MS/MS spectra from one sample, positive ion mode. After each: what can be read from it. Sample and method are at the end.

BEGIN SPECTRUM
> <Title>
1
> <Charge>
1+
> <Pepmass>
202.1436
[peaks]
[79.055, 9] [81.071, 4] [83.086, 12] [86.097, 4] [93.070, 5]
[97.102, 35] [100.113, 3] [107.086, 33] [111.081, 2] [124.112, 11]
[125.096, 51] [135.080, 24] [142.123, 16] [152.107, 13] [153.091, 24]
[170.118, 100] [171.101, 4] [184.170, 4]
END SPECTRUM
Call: Ion C10H20NO3+, likely [M+H]+ of C10H19NO3; structure open. Likely class: Fatty Acyls. Estimated probability 0.99. Observed at 335 s.
Ranked candidates for C10H19NO3 [M+H]+: methyl 9-amino-9-oxononanoate, COC(=O)CCCCCCCC(N)=O: 0.42 | 10-amino-10-oxodecanoic acid, NC(=O)CCCCCCCCC(=O)O: 0.03 | 8-amino-3,6-dimethyl-8-oxooctanoic acid, CC(CCC(C)CC(=O)O)CC(N)=O: 0.03 | something else: 0.52
Peak assignments: 79.055 C6H7+ | 83.086 C6H11+ | 86.097 C5H12N+ | 93.070 C7H9+ | 97.102 C7H13+ | 107.086 C8H11+ (loss of C2H9NO3) | 124.112 C8H14N+ (loss of C2H6O3) | 125.096 C8H13O+ (loss of C2H7NO2) | 135.080 C9H11O+ (loss of CH9NO2) | 142.123 C8H16NO+ (loss of C2H4O2) | 152.107 C9H14NO+ (loss of CH6O2) | 153.091 C9H13O2+ (loss of CH7NO) | 170.118 C9H16NO2+ (loss of CH4O) | 171.101 C9H15O3+ (loss of CH5N)

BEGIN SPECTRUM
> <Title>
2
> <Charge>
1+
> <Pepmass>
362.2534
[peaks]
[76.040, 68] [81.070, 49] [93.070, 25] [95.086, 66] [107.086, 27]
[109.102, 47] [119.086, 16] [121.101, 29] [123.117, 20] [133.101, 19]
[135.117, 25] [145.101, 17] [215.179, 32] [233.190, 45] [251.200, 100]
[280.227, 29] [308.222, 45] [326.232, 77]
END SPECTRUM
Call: Ion C18H36NO6+, likely [M+H]+ of C18H35NO6; structure open. Estimated probability 0.97. Observed at 336 s.
Ranked candidates for C18H35NO6 [M+H]+: O=C(O)CNC(=O)CCCCCCCC(O)C(O)CCCCCCO (in silico): 0.16 | something else: 0.84
Peak assignments: 76.040 C2H6NO2+ | 81.070 C6H9+ | 93.070 C7H9+ | 95.086 C7H11+ | 107.086 C8H11+ | 109.102 C8H13+ | 119.086 C9H11+ | 121.101 C9H13+ | 123.117 C9H15+ | 133.101 C10H13+ | 135.117 C10H15+ | 145.101 C11H13+ | 215.179 C16H23+ | 233.190 C16H25O+ | 251.200 C16H27O2+ | 280.227 C17H30NO2+ (loss of CH6O4) | 308.222 C18H30NO3+ (loss of 3 H2O) | 326.232 C18H32NO4+ (loss of 2 H2O)

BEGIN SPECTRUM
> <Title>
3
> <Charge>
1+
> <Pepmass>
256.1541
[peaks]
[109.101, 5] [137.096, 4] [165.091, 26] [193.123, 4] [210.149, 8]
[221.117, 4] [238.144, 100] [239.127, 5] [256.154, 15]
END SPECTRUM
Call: Composition C13H22NO4+; not identified further. Estimated probability 0.97. Observed at 337 s.
Peak assignments: 109.101 C8H13+ | 137.096 C9H13O+ | 165.091 C10H13O2+ (loss of C3H9NO2) | 193.123 C12H17O2+ (loss of CH5NO2) | 210.149 C12H20NO2+ (loss of CH2O2) | 238.144 C13H20NO3+ (loss of H2O) | 239.127 C13H19O4+ (loss of NH3) | 256.154 C13H22NO4+ (precursor)

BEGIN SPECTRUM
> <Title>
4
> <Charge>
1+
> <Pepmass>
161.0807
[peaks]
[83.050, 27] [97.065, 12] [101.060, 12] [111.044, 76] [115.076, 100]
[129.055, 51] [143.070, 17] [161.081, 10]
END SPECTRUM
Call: Composition C7H13O4+; not identified further. Estimated probability 1.00. Observed at 338 s.
Peak assignments: 83.050 C5H7O+ (loss of C2H6O3) | 97.065 C6H9O+ (loss of CH2O2 + H2O) | 101.060 C5H9O2+ (loss of C2H4O2) | 111.044 C6H7O2+ (loss of CH6O2) | 115.076 C6H11O2+ (loss of CH2O2) | 129.055 C6H9O3+ (loss of CH4O) | 143.070 C7H11O3+ (loss of H2O) | 161.081 C7H13O4+ (precursor)

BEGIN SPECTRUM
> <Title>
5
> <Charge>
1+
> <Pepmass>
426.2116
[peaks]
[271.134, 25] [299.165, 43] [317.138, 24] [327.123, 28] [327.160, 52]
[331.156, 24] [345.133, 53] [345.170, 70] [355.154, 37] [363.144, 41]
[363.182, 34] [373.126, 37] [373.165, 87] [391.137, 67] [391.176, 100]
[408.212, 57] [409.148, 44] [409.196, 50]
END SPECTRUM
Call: Ion C21H32NO8+, likely [M+NH4]+ of C21H28O8; structure open. Estimated probability 0.94. Observed at 340 s.
Peak assignments: 299.165 C19H23O3+ | 317.138 C18H21O5+ | 327.123 C19H19O5+ (loss of C2H13NO3) | 327.160 C20H23O4+ (loss of CH9NO4) | 331.156 C19H23O5+ (loss of C2H9NO3) | 345.133 C19H21O6+ (loss of C2H11NO2) | 345.170 C20H25O5+ (loss of CH7NO3) | 355.154 C21H23O5+ (loss of H9NO3) | 363.144 C19H23O7+ (loss of C2H9NO) | 363.182 C20H27O6+ (loss of CH5NO2) | 373.165 C21H25O6+ (loss of 2 H2O + NH3) | 391.176 C21H27O7+ (loss of H2O + NH3)

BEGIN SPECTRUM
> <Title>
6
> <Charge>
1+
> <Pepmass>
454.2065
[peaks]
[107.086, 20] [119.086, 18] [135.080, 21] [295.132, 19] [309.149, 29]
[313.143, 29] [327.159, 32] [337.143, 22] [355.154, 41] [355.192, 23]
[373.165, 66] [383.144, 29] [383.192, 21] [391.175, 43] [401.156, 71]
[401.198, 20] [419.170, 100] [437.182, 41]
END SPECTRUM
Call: Ion C22H32NO9+, likely [M+NH4]+ of C22H28O9; structure open. Estimated probability 0.96. Observed at 341 s.
Peak assignments: 107.086 C8H11+ | 119.086 C9H11+ | 135.080 C9H11O+ | 309.149 C20H21O3+ | 313.143 C19H21O4+ | 327.159 C20H23O4+ | 355.154 C21H23O5+ (loss of CH9NO4) | 373.165 C21H25O6+ (loss of CH7NO3) | 391.175 C21H27O7+ (loss of CH5NO2) | 419.170 C22H27O8+ (loss of H2O + NH3) | 437.182 C22H29O9+ (loss of NH3)

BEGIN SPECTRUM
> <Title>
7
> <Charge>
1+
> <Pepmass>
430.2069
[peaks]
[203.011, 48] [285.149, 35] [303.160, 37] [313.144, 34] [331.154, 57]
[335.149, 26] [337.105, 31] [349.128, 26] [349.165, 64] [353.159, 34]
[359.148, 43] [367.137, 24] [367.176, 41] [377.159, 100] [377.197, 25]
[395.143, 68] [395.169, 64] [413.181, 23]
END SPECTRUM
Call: Composition C20H32NO9+; not identified further. Estimated probability 0.94. Observed at 345 s.
Peak assignments: 285.149 C18H21O3+ | 303.160 C18H23O4+ | 313.144 C19H21O4+ | 331.154 C19H23O5+ (loss of CH9NO4) | 335.149 C18H23O6+ (loss of C2H9NO3) | 349.128 C18H21O7+ (loss of C2H11NO2) | 349.165 C19H25O6+ (loss of CH7NO3) | 353.159 C18H25O7+ (loss of C2H7NO2) | 367.176 C19H27O7+ (loss of CH5NO2) | 377.159 C20H25O7+ (loss of 2 H2O + NH3) | 413.181 C20H29O9+ (loss of NH3)

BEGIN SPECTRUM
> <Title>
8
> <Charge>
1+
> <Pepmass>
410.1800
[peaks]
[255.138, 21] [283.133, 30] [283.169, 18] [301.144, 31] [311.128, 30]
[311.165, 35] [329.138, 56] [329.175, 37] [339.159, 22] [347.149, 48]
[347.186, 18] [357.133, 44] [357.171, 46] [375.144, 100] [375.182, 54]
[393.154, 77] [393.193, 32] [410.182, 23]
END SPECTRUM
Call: Ion C20H28NO8+, likely [M+NH4]+ of C20H24O8; structure open. Estimated probability 0.94. Observed at 345 s.
Peak assignments: 255.138 C17H19O2+ | 283.133 C18H19O3+ | 283.169 C19H23O2+ | 301.144 C18H21O4+ | 311.128 C19H19O4+ (loss of CH9NO4) | 329.138 C19H21O5+ (loss of CH7NO3) | 347.149 C19H23O6+ (loss of CH5NO2) | 357.133 C20H21O6+ (loss of 2 H2O + NH3) | 375.144 C20H23O7+ (loss of H2O + NH3) | 393.154 C20H25O8+ (loss of NH3) | 410.182 C20H28NO8+ (precursor)

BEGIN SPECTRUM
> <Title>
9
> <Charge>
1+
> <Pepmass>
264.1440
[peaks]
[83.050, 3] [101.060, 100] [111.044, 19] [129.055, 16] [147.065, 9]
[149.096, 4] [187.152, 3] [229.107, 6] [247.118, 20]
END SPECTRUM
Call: Composition C11H22NO6+; not identified further. Estimated probability 1.00. Observed at 347 s.
Peak assignments: 101.060 C5H9O2+ | 111.044 C6H7O2+ | 129.055 C6H9O3+ | 147.065 C6H11O4+ | 229.107 C11H17O5+ (loss of H2O + NH3) | 247.118 C11H19O6+ (loss of NH3)

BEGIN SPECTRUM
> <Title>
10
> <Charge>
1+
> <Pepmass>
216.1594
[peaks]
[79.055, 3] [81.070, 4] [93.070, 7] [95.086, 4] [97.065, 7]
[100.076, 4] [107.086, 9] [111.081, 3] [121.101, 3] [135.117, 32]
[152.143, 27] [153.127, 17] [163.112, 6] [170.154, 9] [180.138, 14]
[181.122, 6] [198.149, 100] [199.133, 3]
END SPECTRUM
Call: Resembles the [M+H]+ spectrum of a known compound (CCCC(C)CC(CN)CC(=O)O, m/z 188.1645); the precursor differs by +CO. Likely C11H21NO3, observed as [M+H]+. Treat the relationship as a lead only. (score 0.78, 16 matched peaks). Observed at 348 s.
Peak assignments: 79.055 C6H7+ | 81.070 C6H9+ | 93.070 C7H9+ | 95.086 C7H11+ | 97.065 C6H9O+ | 100.076 C5H10NO+ | 107.086 C8H11+ | 111.081 C7H11O+ | 135.117 C10H15+ (loss of CH7NO3) | 152.143 C10H18N+ (loss of CH2O2 + H2O) | 153.127 C10H17O+ (loss of CH5NO2) | 163.112 C11H15O+ (loss of 2 H2O + NH3) | 170.154 C10H20NO+ (loss of CH2O2) | 180.138 C11H18NO+ (loss of 2 H2O) | 181.122 C11H17O2+ (loss of H2O + NH3) | 198.149 C11H20NO2+ (loss of H2O) | 199.133 C11H19O3+ (loss of NH3)

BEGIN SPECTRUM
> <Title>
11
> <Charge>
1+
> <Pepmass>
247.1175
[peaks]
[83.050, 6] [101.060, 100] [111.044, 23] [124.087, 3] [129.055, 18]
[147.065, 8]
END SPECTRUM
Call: Best ion formula, uncertain: C11H19O6+. Estimated probability 0.67. Observed at 349 s.
Peak assignments: 83.050 C5H7O+ | 101.060 C5H9O2+ | 111.044 C6H7O2+ | 129.055 C6H9O3+ | 147.065 C6H11O4+

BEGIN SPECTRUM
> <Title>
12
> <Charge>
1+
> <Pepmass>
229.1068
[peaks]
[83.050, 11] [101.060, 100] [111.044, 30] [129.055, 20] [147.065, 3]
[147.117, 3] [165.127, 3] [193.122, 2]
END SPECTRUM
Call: Composition C11H17O5+; not identified further. Estimated probability 1.00. Observed at 350 s.
Peak assignments: 83.050 C5H7O+ | 101.060 C5H9O2+ | 111.044 C6H7O2+ | 129.055 C6H9O3+

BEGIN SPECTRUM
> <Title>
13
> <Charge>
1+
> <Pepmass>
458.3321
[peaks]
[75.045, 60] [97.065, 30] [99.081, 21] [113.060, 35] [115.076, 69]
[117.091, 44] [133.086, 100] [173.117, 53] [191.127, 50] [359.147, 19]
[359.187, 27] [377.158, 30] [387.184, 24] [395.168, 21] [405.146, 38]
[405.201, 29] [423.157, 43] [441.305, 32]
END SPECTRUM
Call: Ion C21H48NO9+, likely [M+NH4]+ of C21H44O9; structure open. Estimated probability 0.96. Observed at 351 s.
Peak assignments: 75.045 C3H7O2+ | 97.065 C6H9O+ | 99.081 C6H11O+ | 113.060 C6H9O2+ | 115.076 C6H11O2+ | 117.091 C6H13O2+ | 133.086 C6H13O3+ | 173.117 C9H17O3+ | 191.127 C9H19O4+ | 441.305 C21H45O9+ (loss of NH3)

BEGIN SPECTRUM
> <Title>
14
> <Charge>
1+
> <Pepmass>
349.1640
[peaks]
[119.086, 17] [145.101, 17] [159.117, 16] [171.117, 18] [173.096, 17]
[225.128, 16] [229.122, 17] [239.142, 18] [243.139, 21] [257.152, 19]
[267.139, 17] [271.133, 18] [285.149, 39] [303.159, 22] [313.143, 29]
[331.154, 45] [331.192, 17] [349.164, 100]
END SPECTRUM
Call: Composition C19H25O6+; not identified further. Estimated probability 1.00. Observed at 353 s.
Peak assignments: 119.086 C9H11+ | 145.101 C11H13+ | 159.117 C12H15+ | 171.117 C13H15+ | 173.096 C12H13O+ | 225.128 C16H17O+ | 229.122 C15H17O2+ | 243.139 C16H19O2+ | 267.139 C18H19O2+ (loss of CH6O4) | 271.133 C17H19O3+ (loss of C2H6O3) | 285.149 C18H21O3+ (loss of CH2O2 + H2O) | 303.159 C18H23O4+ (loss of CH2O2) | 313.143 C19H21O4+ (loss of 2 H2O) | 331.154 C19H23O5+ (loss of H2O) | 349.164 C19H25O6+ (precursor)

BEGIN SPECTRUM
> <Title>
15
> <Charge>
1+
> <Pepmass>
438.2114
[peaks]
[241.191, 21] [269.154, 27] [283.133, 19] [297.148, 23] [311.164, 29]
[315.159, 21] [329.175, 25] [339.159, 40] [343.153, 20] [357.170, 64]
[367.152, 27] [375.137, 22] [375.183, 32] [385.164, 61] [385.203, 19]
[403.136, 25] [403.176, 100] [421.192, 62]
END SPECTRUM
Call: Ion C22H32NO8+, likely [M+NH4]+ of C22H28O8; structure open. Estimated probability 0.93. Observed at 355 s.
Peak assignments: 269.154 C18H21O2+ | 297.148 C19H21O3+ | 311.164 C20H23O3+ | 315.159 C19H23O4+ | 329.175 C20H25O4+ | 339.159 C21H23O4+ (loss of CH9NO4) | 343.153 C20H23O5+ (loss of C2H9NO3) | 357.170 C21H25O5+ (loss of CH7NO3) | 403.176 C22H27O7+ (loss of H2O + NH3)

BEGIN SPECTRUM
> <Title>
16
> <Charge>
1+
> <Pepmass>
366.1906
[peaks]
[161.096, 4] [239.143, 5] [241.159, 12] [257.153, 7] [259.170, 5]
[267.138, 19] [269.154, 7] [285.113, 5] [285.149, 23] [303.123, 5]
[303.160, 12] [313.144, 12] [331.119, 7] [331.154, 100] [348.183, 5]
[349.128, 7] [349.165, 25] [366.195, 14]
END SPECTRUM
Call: Composition C19H28NO6+; not identified further. Estimated probability 1.00. Observed at 355 s.
Peak assignments: 161.096 C11H13O+ | 239.143 C17H19O+ | 241.159 C17H21O+ | 257.153 C17H21O2+ | 259.170 C17H23O2+ | 267.138 C18H19O2+ (loss of CH9NO4) | 269.154 C18H21O2+ (loss of CH7NO4) | 285.113 C17H17O4+ (loss of C2H11NO2) | 285.149 C18H21O3+ (loss of CH7NO3) | 303.123 C17H19O5+ (loss of C2H9NO) | 303.160 C18H23O4+ (loss of CH5NO2) | 313.144 C19H21O4+ (loss of 2 H2O + NH3) | 331.154 C19H23O5+ (loss of H2O + NH3) | 349.165 C19H25O6+ (loss of NH3) | 366.195 C19H28NO6+ (precursor)

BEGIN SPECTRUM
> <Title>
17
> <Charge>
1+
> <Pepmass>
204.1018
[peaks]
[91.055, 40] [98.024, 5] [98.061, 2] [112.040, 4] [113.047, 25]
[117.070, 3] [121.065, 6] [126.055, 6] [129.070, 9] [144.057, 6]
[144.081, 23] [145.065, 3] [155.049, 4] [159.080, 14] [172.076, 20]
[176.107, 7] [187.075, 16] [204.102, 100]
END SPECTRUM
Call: Composition C12H14NO2+; not identified further. Estimated probability 1.00. Observed at 356 s.
Peak assignments: 91.055 C7H7+ | 98.024 C4H4NO2+ | 98.061 C5H8NO+ | 112.040 C5H6NO2+ (loss of C7H8) | 117.070 C9H9+ (loss of C3H5NO2) | 121.065 C8H9O+ (loss of C4H5NO) | 126.055 C6H8NO2+ (loss of C6H6) | 129.070 C10H9+ (loss of C2H5NO2) | 144.057 C10H8O+• | 144.081 C10H10N+ (loss of C2H4O2) | 145.065 C10H9O+ (loss of C2H5NO) | 155.049 C11H7O+ (loss of CH7NO) | 159.080 C11H11O+ (loss of CH3NO) | 172.076 C11H10NO+ (loss of CH4O) | 176.107 C11H14NO+ (loss of CO) | 187.075 C12H11O2+ (loss of NH3) | 204.102 C12H14NO2+ (precursor)

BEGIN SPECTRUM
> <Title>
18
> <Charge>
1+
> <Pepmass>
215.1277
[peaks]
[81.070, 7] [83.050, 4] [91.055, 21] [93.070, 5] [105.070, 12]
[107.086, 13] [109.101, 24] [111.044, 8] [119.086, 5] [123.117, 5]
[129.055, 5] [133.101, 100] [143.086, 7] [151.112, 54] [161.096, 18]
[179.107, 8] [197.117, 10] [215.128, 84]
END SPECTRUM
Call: C11H18O4, [M+H]+: 2-Undecenedioic acid or an isomer (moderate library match). O=C(O)C=CCCCCCCCC(=O)O In shorthand, FA 11:2;O2. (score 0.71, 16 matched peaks). Observed at 358 s.
Peak assignments: 81.070 C6H9+ | 83.050 C5H7O+ | 91.055 C7H7+ | 93.070 C7H9+ | 105.070 C8H9+ | 107.086 C8H11+ | 109.101 C8H13+ | 123.117 C9H15+ (loss of C2H4O4) | 133.101 C10H13+ (loss of CH6O4) | 151.112 C10H15O+ (loss of CH2O2 + H2O) | 215.128 C11H19O4+ (precursor)

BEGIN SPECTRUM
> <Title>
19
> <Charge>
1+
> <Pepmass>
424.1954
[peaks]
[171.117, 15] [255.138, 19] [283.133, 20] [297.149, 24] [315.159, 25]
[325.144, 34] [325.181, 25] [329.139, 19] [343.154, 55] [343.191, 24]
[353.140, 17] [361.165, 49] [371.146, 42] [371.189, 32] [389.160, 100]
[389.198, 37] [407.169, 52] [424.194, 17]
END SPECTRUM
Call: Ion C21H30NO8+, likely [M+NH4]+ of C21H26O8; structure open. Estimated probability 0.91. Observed at 363 s.
Peak assignments: 171.117 C13H15+ | 255.138 C17H19O2+ | 283.133 C18H19O3+ | 297.149 C19H21O3+ | 315.159 C19H23O4+ | 325.144 C20H21O4+ (loss of CH9NO4) | 329.139 C19H21O5+ (loss of C2H9NO3) | 343.154 C20H23O5+ (loss of CH7NO3) | 353.140 C21H21O5+ (loss of H9NO3) | 361.165 C20H25O6+ (loss of CH5NO2) | 389.160 C21H25O7+ (loss of H2O + NH3) | 424.194 C21H30NO8+ (precursor)

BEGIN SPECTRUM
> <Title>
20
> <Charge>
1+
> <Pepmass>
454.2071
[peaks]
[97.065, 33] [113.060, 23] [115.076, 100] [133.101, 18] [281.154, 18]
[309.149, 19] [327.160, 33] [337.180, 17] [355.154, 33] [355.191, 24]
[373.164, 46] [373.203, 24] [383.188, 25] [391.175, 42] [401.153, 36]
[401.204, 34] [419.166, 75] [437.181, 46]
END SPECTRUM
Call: Composition C22H32NO9+; not identified further. Estimated probability 0.93. Observed at 364 s.
Peak assignments: 97.065 C6H9O+ | 113.060 C6H9O2+ | 115.076 C6H11O2+ | 133.101 C10H13+ | 281.154 C19H21O2+ | 309.149 C20H21O3+ | 327.160 C20H23O4+ | 355.154 C21H23O5+ (loss of CH9NO4) | 373.164 C21H25O6+ (loss of CH7NO3) | 391.175 C21H27O7+ (loss of CH5NO2) | 401.204 C19H31NO8+• | 437.181 C22H29O9+ (loss of NH3)

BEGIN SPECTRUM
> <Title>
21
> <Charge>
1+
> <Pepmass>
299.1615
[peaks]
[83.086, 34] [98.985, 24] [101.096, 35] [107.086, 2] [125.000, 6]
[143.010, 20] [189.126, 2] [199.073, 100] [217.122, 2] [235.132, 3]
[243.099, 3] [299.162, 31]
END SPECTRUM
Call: [M+H]+ of C12H27O6P. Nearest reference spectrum Bis(2-butoxyethyl) hydrogen phosphate, CCCCOCCOP(=O)(O)OCCOCCCC; the fit is partial, so an isomer is as likely. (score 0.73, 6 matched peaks). Observed at 370 s.
Peak assignments: 83.086 C6H11+ | 98.985 H4O4P+ | 101.096 C6H13O+ | 143.010 C2H8O5P+ | 199.073 C6H16O5P+ | 243.099 C8H20O6P+ (loss of C4H8) | 299.162 C12H28O6P+ (precursor)

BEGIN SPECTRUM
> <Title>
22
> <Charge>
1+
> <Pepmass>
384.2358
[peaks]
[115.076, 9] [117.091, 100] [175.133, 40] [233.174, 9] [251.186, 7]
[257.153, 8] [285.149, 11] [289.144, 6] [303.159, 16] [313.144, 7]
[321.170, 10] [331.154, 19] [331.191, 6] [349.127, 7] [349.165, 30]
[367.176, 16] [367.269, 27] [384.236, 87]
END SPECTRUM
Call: Ion C18H35NNaO6+, likely [M+Na]+ of C18H35NO6; structure open. This ion alone may not settle the call. Estimated probability 0.92. Observed at 370 s.
Peak assignments: 115.076 C6H11O2+ | 117.091 C6H13O2+ | 175.133 C9H19O3+ | 233.174 C12H25O4+ | 251.186 C12H27O5+ | 257.153 C17H21O2+ | 384.236 C18H35NNaO6+ (precursor)

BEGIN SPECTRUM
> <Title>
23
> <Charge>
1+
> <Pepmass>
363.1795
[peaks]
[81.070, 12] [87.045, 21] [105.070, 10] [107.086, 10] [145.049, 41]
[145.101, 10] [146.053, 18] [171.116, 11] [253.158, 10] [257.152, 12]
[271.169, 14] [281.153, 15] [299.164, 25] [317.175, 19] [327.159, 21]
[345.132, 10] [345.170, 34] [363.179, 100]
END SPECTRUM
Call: Composition C20H27O6+; not identified further. Estimated probability 1.00. Observed at 372 s.
Peak assignments: 81.070 C6H9+ | 87.045 C4H7O2+ | 105.070 C8H9+ | 107.086 C8H11+ | 145.049 C6H9O4+ | 145.101 C11H13+ | 171.116 C13H15+ | 253.158 C18H21O+ | 271.169 C18H23O2+ (loss of C2H4O4) | 281.153 C19H21O2+ (loss of CH6O4) | 299.164 C19H23O3+ (loss of CH2O2 + H2O) | 317.175 C19H25O4+ (loss of CH2O2) | 327.159 C20H23O4+ (loss of 2 H2O) | 345.170 C20H25O5+ (loss of H2O) | 363.179 C20H27O6+ (precursor)

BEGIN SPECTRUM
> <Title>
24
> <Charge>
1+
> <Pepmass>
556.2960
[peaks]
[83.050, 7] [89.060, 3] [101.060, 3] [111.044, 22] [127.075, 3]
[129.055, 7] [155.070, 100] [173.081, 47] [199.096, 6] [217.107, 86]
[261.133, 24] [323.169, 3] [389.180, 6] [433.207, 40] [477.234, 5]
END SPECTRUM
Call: Ion C24H46NO13+, likely [M+NH4]+ of C24H42O13; structure open. Likely class: Carboxylic acids and derivatives. Estimated probability 0.97. Observed at 373 s.
Ranked candidates for C24H42O13 [M+NH4]+: O=C(CCCCC(=O)OCCOCCOC(=O)CCCCC(=O)OCCOCCO)OCCOCCO (in silico): 0.18 | something else: 0.82
Peak assignments: 83.050 C5H7O+ | 111.044 C6H7O2+ | 129.055 C6H9O3+ | 155.070 C8H11O3+ | 173.081 C8H13O4+ | 199.096 C10H15O4+ | 217.107 C10H17O5+ | 261.133 C12H21O6+ | 477.234 C22H37O11+ (loss of C2H9NO2)

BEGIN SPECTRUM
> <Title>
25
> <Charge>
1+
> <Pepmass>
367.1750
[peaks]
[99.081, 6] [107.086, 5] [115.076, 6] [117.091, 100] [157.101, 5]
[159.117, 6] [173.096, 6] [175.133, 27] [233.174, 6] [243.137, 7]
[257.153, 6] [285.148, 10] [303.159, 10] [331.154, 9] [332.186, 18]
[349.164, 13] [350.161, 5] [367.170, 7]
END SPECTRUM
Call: Composition C19H27O7+; not identified further. Estimated probability 1.00. Observed at 374 s.
Peak assignments: 99.081 C6H11O+ | 107.086 C8H11+ | 115.076 C6H11O2+ | 117.091 C6H13O2+ | 157.101 C12H13+ | 159.117 C12H15+ | 173.096 C12H13O+ | 175.133 C9H19O3+ | 257.153 C17H21O2+ | 285.148 C18H21O3+ (loss of CH6O4) | 303.159 C18H23O4+ (loss of CH2O2 + H2O) | 331.154 C19H23O5+ (loss of 2 H2O)

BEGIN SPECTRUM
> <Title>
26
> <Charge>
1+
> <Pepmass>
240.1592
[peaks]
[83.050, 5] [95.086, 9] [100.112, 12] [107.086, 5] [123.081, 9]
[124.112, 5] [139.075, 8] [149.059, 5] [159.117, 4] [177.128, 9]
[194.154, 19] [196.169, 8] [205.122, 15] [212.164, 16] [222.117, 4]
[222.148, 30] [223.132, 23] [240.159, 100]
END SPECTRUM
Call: Composition C13H22NO3+; not identified further. Estimated probability 1.00. Observed at 376 s.
Peak assignments: 83.050 C5H7O+ | 95.086 C7H11+ | 100.112 C6H14N+ | 107.086 C8H11+ | 123.081 C8H11O+ | 124.112 C8H14N+ | 139.075 C8H11O2+ | 159.117 C12H15+ (loss of CH7NO3) | 177.128 C12H17O+ (loss of CH5NO2) | 194.154 C12H20NO+ (loss of CH2O2) | 196.169 C12H22NO+ (loss of CO2) | 205.122 C13H17O2+ (loss of H2O + NH3) | 212.164 C12H22NO2+ (loss of CO) | 222.148 C13H20NO2+ (loss of H2O) | 240.159 C13H22NO3+ (precursor)

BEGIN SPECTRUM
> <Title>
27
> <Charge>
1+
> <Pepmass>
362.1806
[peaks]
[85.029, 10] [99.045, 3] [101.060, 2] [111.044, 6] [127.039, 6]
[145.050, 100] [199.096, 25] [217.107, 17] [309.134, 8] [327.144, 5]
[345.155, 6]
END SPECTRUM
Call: Ion C16H28NO8+, likely [M+NH4]+ of C16H24O8; structure open. Estimated probability 0.99. Observed at 376 s.
Peak assignments: 85.029 C4H5O2+ | 111.044 C6H7O2+ | 127.039 C6H7O3+ | 145.050 C6H9O4+ | 199.096 C10H15O4+ | 217.107 C10H17O5+ | 309.134 C16H21O6+ (loss of 2 H2O + NH3) | 327.144 C16H23O7+ (loss of H2O + NH3) | 345.155 C16H25O8+ (loss of NH3)

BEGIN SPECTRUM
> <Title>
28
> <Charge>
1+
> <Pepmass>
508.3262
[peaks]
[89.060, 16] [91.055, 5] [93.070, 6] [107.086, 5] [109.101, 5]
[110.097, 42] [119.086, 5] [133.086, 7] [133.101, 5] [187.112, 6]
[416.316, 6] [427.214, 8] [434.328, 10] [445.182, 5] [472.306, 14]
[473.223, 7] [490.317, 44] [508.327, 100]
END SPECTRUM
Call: Composition C28H46NO7+; not identified further. Estimated probability 1.00. Observed at 377 s.
Peak assignments: 91.055 C7H7+ | 93.070 C7H9+ | 107.086 C8H11+ | 109.101 C8H13+ | 110.097 C7H12N+ | 119.086 C9H11+ | 133.101 C10H13+ | 187.112 C13H15O+ | 416.316 C26H42NO3+ (loss of C2H4O4) | 434.328 C26H44NO4+ (loss of C2H2O3) | 472.306 C28H42NO5+ (loss of 2 H2O) | 490.317 C28H44NO6+ (loss of H2O) | 508.327 C28H46NO7+ (precursor)

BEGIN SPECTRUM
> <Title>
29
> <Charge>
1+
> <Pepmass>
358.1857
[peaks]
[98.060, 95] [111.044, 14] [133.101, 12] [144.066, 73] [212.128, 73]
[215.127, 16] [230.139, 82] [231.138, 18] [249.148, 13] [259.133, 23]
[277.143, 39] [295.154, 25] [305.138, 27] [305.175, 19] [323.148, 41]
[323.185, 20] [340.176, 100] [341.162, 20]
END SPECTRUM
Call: Composition C17H28NO7+; not identified further. Estimated probability 0.99. Observed at 379 s.
Peak assignments: 98.060 C5H8NO+ | 111.044 C6H7O2+ | 133.101 C10H13+ | 144.066 C6H10NO3+ | 212.128 C11H18NO3+ | 230.139 C11H20NO4+ | 231.138 C15H19O2+ | 249.148 C15H21O3+ | 259.133 C16H19O3+ (loss of CH9NO4) | 277.143 C16H21O4+ (loss of CH7NO3) | 295.154 C16H23O5+ (loss of CH5NO2) | 305.138 C17H21O5+ (loss of 2 H2O + NH3) | 323.148 C17H23O6+ (loss of H2O + NH3) | 340.176 C17H26NO6+ (loss of H2O)

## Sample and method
Source given for the study: environmental samples
MS platform: Q Exactive
Method: C18 reverse phase, Q Exactive
Extract: solid phase extraction (PPL), methanol elution
Material: seawater dissolved organic matter
Depth (m): 10
Setting: reef
Project: DOM samples from Aruba 2019
Keywords: dissolved organic matter
